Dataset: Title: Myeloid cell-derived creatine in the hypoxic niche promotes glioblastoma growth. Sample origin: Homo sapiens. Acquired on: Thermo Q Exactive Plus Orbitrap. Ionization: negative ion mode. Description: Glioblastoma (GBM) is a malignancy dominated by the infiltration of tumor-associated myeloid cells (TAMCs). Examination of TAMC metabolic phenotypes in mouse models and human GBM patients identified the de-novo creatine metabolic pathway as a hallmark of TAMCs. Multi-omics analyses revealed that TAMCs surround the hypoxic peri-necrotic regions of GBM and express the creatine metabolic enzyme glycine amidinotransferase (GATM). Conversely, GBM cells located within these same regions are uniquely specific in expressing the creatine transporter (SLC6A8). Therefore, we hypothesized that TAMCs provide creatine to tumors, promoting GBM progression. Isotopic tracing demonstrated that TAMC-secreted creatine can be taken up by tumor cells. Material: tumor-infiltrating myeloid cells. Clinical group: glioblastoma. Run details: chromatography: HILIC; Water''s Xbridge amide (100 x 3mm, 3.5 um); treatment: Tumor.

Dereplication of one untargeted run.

{"spectrumId": 1, "precMz": 101.0243, "chargeState": "1-", "rtSeconds": 691, "ce": 40, "ms2": [[56.9956, 0.413], [57.0343, 0.487, "C3H5O-"], [59.0136, 0.951, "C2H3O2-"], [60.0171, 0.303], [73.0295, 0.706, "C3H5O2-"], [101.0243, 1.000, "precursor"]]}
Likely formula C4H6O3 ([M-H]-, ion C4H5O3-). Estimated probability 0.99.

{"spectrumId": 2, "precMz": 177.0408, "chargeState": "1-", "rtSeconds": 691, "ce": 40, "ms2": [[59.0137, 1.000, "C2H3O2-"], [64.9873, 0.109, "HO4-"], [77.9775, 0.112], [94.9251, 0.255], [94.9805, 0.273]]}
Ion formula C6H9O6-; adduct and structure open. Estimated probability 0.98.

{"spectrumId": 3, "precMz": 117.0194, "chargeState": "1-", "rtSeconds": 693, "ce": 40, "ms2": [[59.0110, 0.038], [59.0138, 0.267, "C2H3O2-"], [71.0503, 0.047], [73.0296, 1.000, "C3H5O2-"], [75.0089, 0.043, "C2H3O3-"], [99.0086, 0.095, "C4H3O3-"], [117.0194, 0.317, "precursor"]]}
Ion formula C4H5O4-; adduct and structure open. Estimated probability 1.00.

{"spectrumId": 4, "precMz": 115.0401, "chargeState": "1-", "rtSeconds": 693, "ce": 40, "ms2": [[59.0137, 0.350, "C2H3O2-"], [71.0138, 1.000, "C3H3O2-"], [71.0504, 0.603, "C4H7O-"], [115.0401, 0.719, "precursor"]]}
Likely formula C5H8O3 ([M-H]-, ion C5H7O3-). Estimated probability 0.95.
Ranked candidates for C5H8O3 [M-H]-: 5-oxopentanoate, O=CCCCC(=O)O 22%; other 78%

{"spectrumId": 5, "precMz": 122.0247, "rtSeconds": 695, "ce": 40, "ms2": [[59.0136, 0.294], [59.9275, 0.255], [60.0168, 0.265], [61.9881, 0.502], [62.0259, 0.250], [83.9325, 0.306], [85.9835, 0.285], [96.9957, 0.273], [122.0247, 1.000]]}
Unknown.

{"spectrumId": 6, "precMz": 101.0243, "chargeState": "1-", "rtSeconds": 695, "ce": 40, "ms2": [[52.0434, 0.090], [57.0342, 0.144, "C3H5O-"], [59.0137, 1.000, "C2H3O2-"], [73.0297, 0.255, "C3H5O2-"]]}
Likely formula C4H6O3 ([M-H]-, ion C4H5O3-). Estimated probability 0.98.
Ranked candidates for C4H6O3 [M-H]-: Acetic anhydride, CC(=O)OC(C)=O 20%; 3,4-dihydroxybut-3-en-2-one, CC(=O)C(O)=CO 17%; Methyl pyruvate, COC(=O)C(C)=O 4%; other 59%

{"spectrumId": 7, "precMz": 133.0143, "chargeState": "1-", "rtSeconds": 697, "ce": 40, "ms2": [[59.0137, 0.141, "C2H3O2-"], [71.0139, 0.330, "C3H3O2-"], [72.9932, 0.111, "C2HO3-"], [84.0089, 0.045], [89.0247, 0.063, "C3H5O3-"], [115.0037, 1.000, "C4H3O4-"], [133.0141, 0.344, "precursor"]]}
Ion formula C4H5O5-; adduct and structure open. Estimated probability 1.00.

{"spectrumId": 8, "precMz": 116.0718, "chargeState": "1-", "rtSeconds": 697, "ce": 40, "ms2": [[59.0137, 1.000, "C2H3O2-"], [72.0092, 0.043, "C2H2NO2-"], [74.0248, 0.038]]}
Ion formula C5H10NO2-; adduct and structure open. Estimated probability 1.00.

{"spectrumId": 9, "precMz": 115.0038, "chargeState": "1-", "rtSeconds": 697, "ce": 40, "ms2": [[59.0137, 0.363, "C2H3O2-"], [62.9696, 0.137], [71.0138, 1.000, "C3H3O2-"], [71.0502, 0.436], [97.0296, 0.201], [115.0041, 0.141, "precursor"]]}
Ion formula C4H3O4-; adduct and structure open. Estimated probability 1.00.

{"spectrumId": 10, "precMz": 130.0511, "chargeState": "1-", "rtSeconds": 699, "ce": 40, "ms2": [[86.0617, 0.450, "C4H8NO-"], [88.0406, 1.000, "C3H6NO2-"], [130.0508, 0.710, "precursor"]]}
Likely formula C5H9NO3 ([M-H]-, ion C5H8NO3-). Class: Carboxylic acids and derivatives. Estimated probability 0.98.
Ranked candidates for C5H9NO3 [M-H]-: N-acetylalanine, CC(=O)NC(C)C(=O)O 25%; other 75%

{"spectrumId": 11, "precMz": 116.0717, "chargeState": "1-", "rtSeconds": 701, "ce": 40, "ms2": [[55.9386, 0.011], [59.0137, 0.013, "C2H3O2-"], [73.0296, 0.028, "C3H5O2-"], [74.0249, 0.049, "C2H4NO2-"], [89.0146, 0.028], [98.0247, 0.025], [116.0717, 1.000, "precursor"]]}
Ion formula C5H10NO2-; adduct and structure open. Class: Carboxylic acids and derivatives. Estimated probability 1.00.

{"spectrumId": 12, "precMz": 134.0473, "chargeState": "1-", "rtSeconds": 703, "ce": 40, "ms2": [[80.9655, 0.034], [92.0255, 0.014, "C4H2N3-"], [107.0363, 0.076, "C4H3N4-"], [113.8884, 0.007], [116.0070, 0.014], [134.0473, 1.000, "precursor"]]}
Ion formula C5H4N5-; adduct and structure open. Estimated probability 1.00.

{"spectrumId": 13, "precMz": 101.0244, "chargeState": "1-", "rtSeconds": 703, "ce": 40, "ms2": [[56.9956, 0.692], [57.0343, 0.536, "C3H5O-"], [59.0136, 0.763, "C2H3O2-"], [60.0170, 0.280], [73.0296, 0.868, "C3H5O2-"], [101.0243, 1.000, "precursor"]]}
Likely formula C4H6O3 ([M-H]-, ion C4H5O3-). Estimated probability 0.99.

{"spectrumId": 14, "precMz": 117.0194, "chargeState": "1-", "rtSeconds": 705, "ce": 40, "ms2": [[59.0136, 0.292, "C2H3O2-"], [71.0502, 0.044], [73.0296, 1.000, "C3H5O2-"], [75.0091, 0.052, "C2H3O3-"], [99.0086, 0.070, "C4H3O3-"], [117.0195, 0.346, "precursor"]]}
Ion formula C4H5O4-; adduct and structure open. Estimated probability 1.00.

{"spectrumId": 15, "precMz": 105.0193, "chargeState": "1-", "rtSeconds": 705, "ce": 40, "ms2": [[59.0137, 1.000, "C2H3O2-"], [72.9933, 0.312, "C2HO3-"], [105.0194, 0.566, "precursor"]]}
Ion formula C3H5O4-; adduct and structure open. Class: Organooxygen compounds. Estimated probability 1.00.

{"spectrumId": 16, "precMz": 115.0401, "chargeState": "1-", "rtSeconds": 705, "ce": 40, "ms2": [[59.0137, 0.363, "C2H3O2-"], [71.0139, 0.924, "C3H3O2-"], [71.0501, 0.580, "C4H7O-"], [115.0398, 1.000, "precursor"]]}
Likely formula C5H8O3 ([M-H]-, ion C5H7O3-). Estimated probability 0.95.
Ranked candidates for C5H8O3 [M-H]-: 5-oxopentanoate, O=CCCCC(=O)O 22%; other 78%

{"spectrumId": 17, "precMz": 165.0194, "chargeState": "1-", "rtSeconds": 707, "ce": 40, "ms2": [[121.0295, 1.000, "C7H5O2-"], [165.0189, 0.059, "precursor"]]}
Likely formula C8H6O4 ([M-H]-, ion C8H5O4-). Estimated probability 0.99.
Ranked candidates for C8H6O4 [M-H]-: Terephthalic acid, O=C(O)c1ccc(C(=O)O)cc1 48%; other 52%

{"spectrumId": 18, "precMz": 133.0143, "chargeState": "1-", "rtSeconds": 709, "ce": 40, "ms2": [[59.0137, 0.136, "C2H3O2-"], [63.0286, 0.039], [71.0138, 0.348, "C3H3O2-"], [72.9935, 0.056, "C2HO3-"], [89.0248, 0.048, "C3H5O3-"], [90.9327, 0.041], [114.0292, 0.041], [115.0036, 1.000, "C4H3O4-"], [133.0144, 0.421, "precursor"]]}
Ion formula C4H5O5-; adduct and structure open. Estimated probability 1.00.

{"spectrumId": 19, "precMz": 116.0717, "chargeState": "1-", "rtSeconds": 709, "ce": 40, "ms2": [[59.0137, 1.000, "C2H3O2-"], [72.0091, 0.037], [74.0248, 0.039]]}
Ion formula C5H10NO2-; adduct and structure open. Estimated probability 1.00.

{"spectrumId": 20, "precMz": 101.0243, "chargeState": "1-", "rtSeconds": 709, "ce": 40, "ms2": [[57.0345, 0.142, "C3H5O-"], [59.0136, 1.000, "C2H3O2-"], [60.0124, 0.090], [73.0296, 0.136, "C3H5O2-"], [73.9905, 0.105]]}
Likely formula C4H6O3 ([M-H]-, ion C4H5O3-). Estimated probability 0.97.
Ranked candidates for C4H6O3 [M-H]-: Acetic anhydride, CC(=O)OC(C)=O 20%; 3,4-dihydroxybut-3-en-2-one, CC(=O)C(O)=CO 17%; Methyl pyruvate, COC(=O)C(C)=O 4%; other 59%

{"spectrumId": 21, "precMz": 115.0035, "chargeState": "1-", "rtSeconds": 709, "ce": 40, "ms2": [[59.0138, 0.201, "C2H3O2-"], [71.0139, 1.000, "C3H3O2-"], [71.0503, 0.455], [97.0295, 0.250], [101.9893, 0.164]]}
Ion formula C4H3O4-; adduct and structure open. This ion alone may not settle the call. Estimated probability 0.98.

{"spectrumId": 22, "precMz": 130.0509, "chargeState": "1-", "rtSeconds": 711, "ce": 40, "ms2": [[86.0619, 0.183, "C4H8NO-"], [88.0407, 1.000, "C3H6NO2-"], [89.8882, 0.184], [117.9193, 0.187], [130.0508, 0.368, "precursor"]]}
Likely formula C5H9NO3 ([M-H]-, ion C5H8NO3-). Class: Carboxylic acids and derivatives. Estimated probability 0.91.
Ranked candidates for C5H9NO3 [M-H]-: N-acetylalanine, CC(=O)NC(C)C(=O)O 36%; N-Acetyl-beta-alanine, CC(=O)NCCC(=O)O 12%; 2-(1-hydroxyethenylamino)propanoic acid, C=C(O)NC(C)C(=O)O 11%; 2-[acetyl(methyl)amino]acetic acid, CC(=O)N(C)CC(=O)O 7%; other 34%

{"spectrumId": 23, "precMz": 116.0717, "chargeState": "1-", "rtSeconds": 713, "ce": 40, "ms2": [[59.0136, 0.023, "C2H3O2-"], [73.0297, 0.032, "C3H5O2-"], [74.0249, 0.038, "C2H4NO2-"], [88.0405, 0.011, "C3H6NO2-"], [89.0150, 0.022], [98.0247, 0.014], [116.0717, 1.000, "precursor"]]}
Ion formula C5H10NO2-; adduct and structure open. Class: Carboxylic acids and derivatives. Estimated probability 1.00.

{"spectrumId": 24, "precMz": 134.0473, "chargeState": "1-", "rtSeconds": 715, "ce": 40, "ms2": [[80.9654, 0.025], [82.0701, 0.008], [83.8991, 0.009], [92.0254, 0.021, "C4H2N3-"], [107.0363, 0.068, "C4H3N4-"], [134.0472, 1.000, "precursor"]]}
Ion formula C5H4N5-; adduct and structure open. Estimated probability 1.00.

{"spectrumId": 25, "precMz": 101.0243, "chargeState": "1-", "rtSeconds": 715, "ce": 40, "ms2": [[56.9957, 0.401], [57.0344, 0.521, "C3H5O-"], [59.0136, 0.799, "C2H3O2-"], [60.0169, 0.297], [73.0296, 0.600, "C3H5O2-"], [73.0407, 0.342], [101.0242, 1.000, "precursor"]]}
Likely formula C4H6O3 ([M-H]-, ion C4H5O3-). Estimated probability 0.98.

{"spectrumId": 26, "precMz": 117.0194, "chargeState": "1-", "rtSeconds": 717, "ce": 40, "ms2": [[59.0136, 0.298, "C2H3O2-"], [71.0502, 0.099], [73.0296, 1.000, "C3H5O2-"], [75.0089, 0.061, "C2H3O3-"], [82.9710, 0.038], [99.0088, 0.092, "C4H3O3-"], [115.0394, 0.038], [117.0196, 0.437, "precursor"]]}
Ion formula C4H5O4-; adduct and structure open. Estimated probability 1.00.

{"spectrumId": 27, "precMz": 133.0143, "chargeState": "1-", "rtSeconds": 721, "ce": 40, "ms2": [[55.9417, 0.047], [59.0136, 0.148, "C2H3O2-"], [71.0138, 0.356, "C3H3O2-"], [72.9930, 0.087, "C2HO3-"], [73.0758, 0.055], [90.9627, 0.058], [115.0036, 1.000, "C4H3O4-"], [133.0140, 0.420, "precursor"]]}
Ion formula C4H5O5-; adduct and structure open. Estimated probability 1.00.

{"spectrumId": 28, "precMz": 116.0718, "chargeState": "1-", "rtSeconds": 721, "ce": 40, "ms2": [[59.0137, 1.000, "C2H3O2-"], [72.0091, 0.036], [74.0250, 0.050, "C2H4NO2-"]]}
Ion formula C5H10NO2-; adduct and structure open. Estimated probability 1.00.

{"spectrumId": 29, "precMz": 101.0243, "chargeState": "1-", "rtSeconds": 721, "ce": 40, "ms2": [[57.0343, 0.138, "C3H5O-"], [59.0136, 1.000, "C2H3O2-"], [64.9853, 0.086], [67.0788, 0.076], [73.0294, 0.156, "C3H5O2-"]]}
Likely formula C4H6O3 ([M-H]-, ion C4H5O3-). Estimated probability 0.98.
Ranked candidates for C4H6O3 [M-H]-: Acetic anhydride, CC(=O)OC(C)=O 20%; 3,4-dihydroxybut-3-en-2-one, CC(=O)C(O)=CO 17%; Methyl pyruvate, COC(=O)C(C)=O 4%; other 59%

{"spectrumId": 30, "precMz": 115.0037, "chargeState": "1-", "rtSeconds": 721, "ce": 40, "ms2": [[59.0138, 0.273, "C2H3O2-"], [71.0139, 1.000, "C3H3O2-"], [71.0503, 0.431], [74.0214, 0.131], [97.0296, 0.138], [115.0040, 0.167, "precursor"]]}
Ion formula C4H3O4-; adduct and structure open. Estimated probability 1.00.

{"spectrumId": 31, "precMz": 177.0405, "chargeState": "1-", "rtSeconds": 723, "ce": 40, "ms2": [[59.0136, 1.000, "C2H3O2-"], [59.0538, 0.221], [78.0716, 0.228], [124.1542, 0.226], [138.9135, 0.238]]}
Ion formula C6H9O6-; adduct and structure open. Estimated probability 0.94.

{"spectrumId": 32, "precMz": 116.0717, "chargeState": "1-", "rtSeconds": 725, "ce": 40, "ms2": [[55.0641, 0.011], [59.0138, 0.015, "C2H3O2-"], [72.0456, 0.015, "C3H6NO-"], [73.0298, 0.022, "C3H5O2-"], [74.0249, 0.045, "C2H4NO2-"], [89.0146, 0.029], [98.0245, 0.027], [116.0717, 1.000, "precursor"]]}
Ion formula C5H10NO2-; adduct and structure open. Class: Carboxylic acids and derivatives. Estimated probability 1.00.

{"spectrumId": 33, "precMz": 134.0473, "chargeState": "1-", "rtSeconds": 727, "ce": 40, "ms2": [[62.0612, 0.010], [80.9655, 0.030], [92.0255, 0.025, "C4H2N3-"], [107.0364, 0.092, "C4H3N4-"], [134.0472, 1.000, "precursor"]]}
Ion formula C5H4N5-; adduct and structure open. Estimated probability 1.00.

{"spectrumId": 34, "precMz": 101.0243, "chargeState": "1-", "rtSeconds": 727, "ce": 40, "ms2": [[56.9955, 0.241], [57.0342, 0.534, "C3H5O-"], [59.0137, 0.740, "C2H3O2-"], [63.0218, 0.266], [73.0295, 0.643, "C3H5O2-"], [101.0243, 1.000, "precursor"]]}
Likely formula C4H6O3 ([M-H]-, ion C4H5O3-). Estimated probability 0.95.
Ranked candidates for C4H6O3 [M-H]-: Acetic anhydride, CC(=O)OC(C)=O 20%; 3,4-dihydroxybut-3-en-2-one, CC(=O)C(O)=CO 17%; Methyl pyruvate, COC(=O)C(C)=O 4%; other 59%

{"spectrumId": 35, "precMz": 129.0193, "chargeState": "1-", "rtSeconds": 727, "ce": 40, "ms2": [[57.0344, 0.375, "C3H5O-"], [59.0137, 0.481, "C2H3O2-"], [74.9855, 0.464], [85.0298, 1.000, "C4H5O2-"], [85.0664, 0.632], [122.0891, 0.429]]}
Likely formula C5H6O4 ([M-H]-, ion C5H5O4-). Estimated probability 0.94.
Ranked candidates for C5H6O4 [M-H]-: Itaconic acid, C=C(CC(=O)O)C(=O)O 23%; Acetylpyruvic acid, CC(=O)CC(=O)C(=O)O 9%; 3-hydroxy-3-methyloxolane-2,5-dione, CC1(O)CC(=O)OC1=O 4%; O=C1CCC(C(=O)O)O1 4%; other 60%

{"spectrumId": 36, "precMz": 105.0193, "chargeState": "1-", "rtSeconds": 729, "ce": 40, "ms2": [[53.0052, 0.154], [59.0138, 1.000, "C2H3O2-"], [75.0093, 0.206, "C2H3O3-"], [105.0192, 0.496, "precursor"]]}
Ion formula C3H5O4-; adduct and structure open. Estimated probability 1.00.

{"spectrumId": 37, "precMz": 117.0194, "chargeState": "1-", "rtSeconds": 729, "ce": 40, "ms2": [[59.0137, 0.233, "C2H3O2-"], [71.0506, 0.059], [73.0296, 1.000, "C3H5O2-"], [94.9153, 0.042], [99.0083, 0.089, "C4H3O3-"], [117.0194, 0.318, "precursor"]]}
Ion formula C4H5O4-; adduct and structure open. Estimated probability 1.00.

{"spectrumId": 38, "precMz": 115.0401, "chargeState": "1-", "rtSeconds": 729, "ce": 40, "ms2": [[59.0138, 0.281, "C2H3O2-"], [64.0851, 0.210], [71.0140, 1.000, "C3H3O2-"], [71.0503, 0.710, "C4H7O-"], [74.0250, 0.332], [85.0893, 0.183], [115.0401, 0.599, "precursor"]]}
Likely formula C5H8O3 ([M-H]-, ion C5H7O3-). Estimated probability 0.96.
Ranked candidates for C5H8O3 [M-H]-: 5-oxopentanoate, O=CCCCC(=O)O 22%; other 78%
